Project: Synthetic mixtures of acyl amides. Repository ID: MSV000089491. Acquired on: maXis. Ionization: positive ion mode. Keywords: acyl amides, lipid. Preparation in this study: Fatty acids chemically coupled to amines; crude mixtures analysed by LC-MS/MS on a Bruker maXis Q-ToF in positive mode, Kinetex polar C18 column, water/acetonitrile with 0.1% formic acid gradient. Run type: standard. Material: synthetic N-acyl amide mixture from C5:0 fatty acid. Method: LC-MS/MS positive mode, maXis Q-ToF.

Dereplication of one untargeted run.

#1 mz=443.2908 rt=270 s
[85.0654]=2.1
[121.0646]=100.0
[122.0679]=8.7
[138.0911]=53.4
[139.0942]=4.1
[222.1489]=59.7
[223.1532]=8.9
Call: The ion is C26H39N2O4+.

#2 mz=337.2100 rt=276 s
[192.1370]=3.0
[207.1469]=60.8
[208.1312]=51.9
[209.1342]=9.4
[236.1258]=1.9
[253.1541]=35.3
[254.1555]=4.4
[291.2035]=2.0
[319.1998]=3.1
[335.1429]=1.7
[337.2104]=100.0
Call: C16H30N2NaO4+; most likely C16H30N2O4 as [M+Na]+. No structure assigned.

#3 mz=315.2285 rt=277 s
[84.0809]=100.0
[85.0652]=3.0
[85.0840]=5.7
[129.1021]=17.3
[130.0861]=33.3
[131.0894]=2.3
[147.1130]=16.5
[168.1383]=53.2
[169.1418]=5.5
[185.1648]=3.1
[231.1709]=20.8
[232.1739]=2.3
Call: C16H31N2O4+; most likely C16H30N2O4 as [M+H]+. No structure assigned. Class: Carboxylic acids and derivatives.
Chance of each structure for C16H30N2O4 [M+H]+: 2,6-bis(pentanoylamino)hexanoic acid, CCCCC(=O)NCCCCC(NC(=O)CCCC)C(=O)O 0.11 | CC(C)CC(=O)NCCCCC(NC(=O)CC(C)C)C(=O)O (in silico) 0.05 | not listed 0.84

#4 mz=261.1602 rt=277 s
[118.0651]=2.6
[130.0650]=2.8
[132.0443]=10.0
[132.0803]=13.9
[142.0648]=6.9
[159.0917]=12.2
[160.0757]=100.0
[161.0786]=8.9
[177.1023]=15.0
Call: C15H21N2O2+; most likely C15H20N2O2 as [M+H]+. No structure assigned.
Chance of each structure for C15H20N2O2 [M+H]+: CC(C)CC(=O)NCCc1c[nH]c2ccc(O)cc12 (in silico) 0.09 | CCC(C)C(=O)NCCc1c[nH]c2ccc(O)cc12 (in silico) 0.06 | C5:0 Serotonin, CCCCC(=O)NCCc1c[nH]c2ccc(O)cc12 (in silico) 0.03 | not listed 0.82

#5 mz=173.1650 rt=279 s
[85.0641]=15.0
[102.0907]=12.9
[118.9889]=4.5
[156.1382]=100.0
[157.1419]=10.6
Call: C9H21N2O+; most likely C9H20N2O as [M+H]+. No structure assigned.

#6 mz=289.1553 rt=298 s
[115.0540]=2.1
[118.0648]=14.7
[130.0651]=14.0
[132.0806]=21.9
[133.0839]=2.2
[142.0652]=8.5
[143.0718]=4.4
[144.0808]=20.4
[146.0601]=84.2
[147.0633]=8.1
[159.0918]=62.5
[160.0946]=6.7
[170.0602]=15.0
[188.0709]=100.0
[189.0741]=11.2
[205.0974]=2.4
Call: C16H21N2O3+; most likely C16H20N2O3 as [M+H]+. No structure assigned. Class: Carboxylic acids and derivatives.
Chance of each structure for C16H20N2O3 [M+H]+: Trp-C5:0, CCCCC(=O)NC(Cc1c[nH]c2ccccc12)C(=O)O 0.27 | not listed 0.73

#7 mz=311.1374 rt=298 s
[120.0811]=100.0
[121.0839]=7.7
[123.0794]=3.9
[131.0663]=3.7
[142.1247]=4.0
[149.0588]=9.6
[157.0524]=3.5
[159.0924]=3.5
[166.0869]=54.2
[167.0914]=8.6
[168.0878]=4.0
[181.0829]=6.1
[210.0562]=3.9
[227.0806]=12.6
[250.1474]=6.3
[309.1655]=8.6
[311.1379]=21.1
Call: C16H20N2NaO3+; most likely C16H20N2O3 as [M+Na]+. No structure assigned. Class: Carboxylic acids and derivatives. This ion alone may not settle the call.

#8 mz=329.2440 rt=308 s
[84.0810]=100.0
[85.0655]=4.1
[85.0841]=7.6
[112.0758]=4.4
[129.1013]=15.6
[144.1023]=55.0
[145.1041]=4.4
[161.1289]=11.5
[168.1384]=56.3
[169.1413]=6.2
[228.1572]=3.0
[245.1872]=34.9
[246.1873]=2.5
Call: C17H33N2O4+; most likely C17H32N2O4 as [M+H]+. No structure assigned. Class: Carboxylic acids and derivatives.

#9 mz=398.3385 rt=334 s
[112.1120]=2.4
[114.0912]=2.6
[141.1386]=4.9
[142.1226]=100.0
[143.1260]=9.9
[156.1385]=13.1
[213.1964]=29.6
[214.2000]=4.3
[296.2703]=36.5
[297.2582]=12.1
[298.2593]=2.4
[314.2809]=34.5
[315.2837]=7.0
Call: C22H44N3O3+; most likely C22H43N3O3 as [M+H]+. No structure assigned.

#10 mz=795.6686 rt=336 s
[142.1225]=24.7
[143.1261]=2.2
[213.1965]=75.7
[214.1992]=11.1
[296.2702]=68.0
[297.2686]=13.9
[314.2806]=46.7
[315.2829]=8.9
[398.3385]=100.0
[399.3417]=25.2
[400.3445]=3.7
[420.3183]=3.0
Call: Unassigned.

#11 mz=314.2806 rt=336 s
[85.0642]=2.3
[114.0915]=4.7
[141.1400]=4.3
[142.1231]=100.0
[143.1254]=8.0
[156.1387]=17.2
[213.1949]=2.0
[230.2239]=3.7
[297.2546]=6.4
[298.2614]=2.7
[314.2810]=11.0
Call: C17H36N3O2+; most likely C17H35N3O2 as [M+H]+. No structure assigned.

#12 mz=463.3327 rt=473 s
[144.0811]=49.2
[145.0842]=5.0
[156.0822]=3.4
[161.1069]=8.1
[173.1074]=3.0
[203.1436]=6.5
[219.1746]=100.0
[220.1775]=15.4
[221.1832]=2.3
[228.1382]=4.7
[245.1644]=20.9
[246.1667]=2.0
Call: The ion is C30H43N2O2+. Class: Indoles and derivatives.
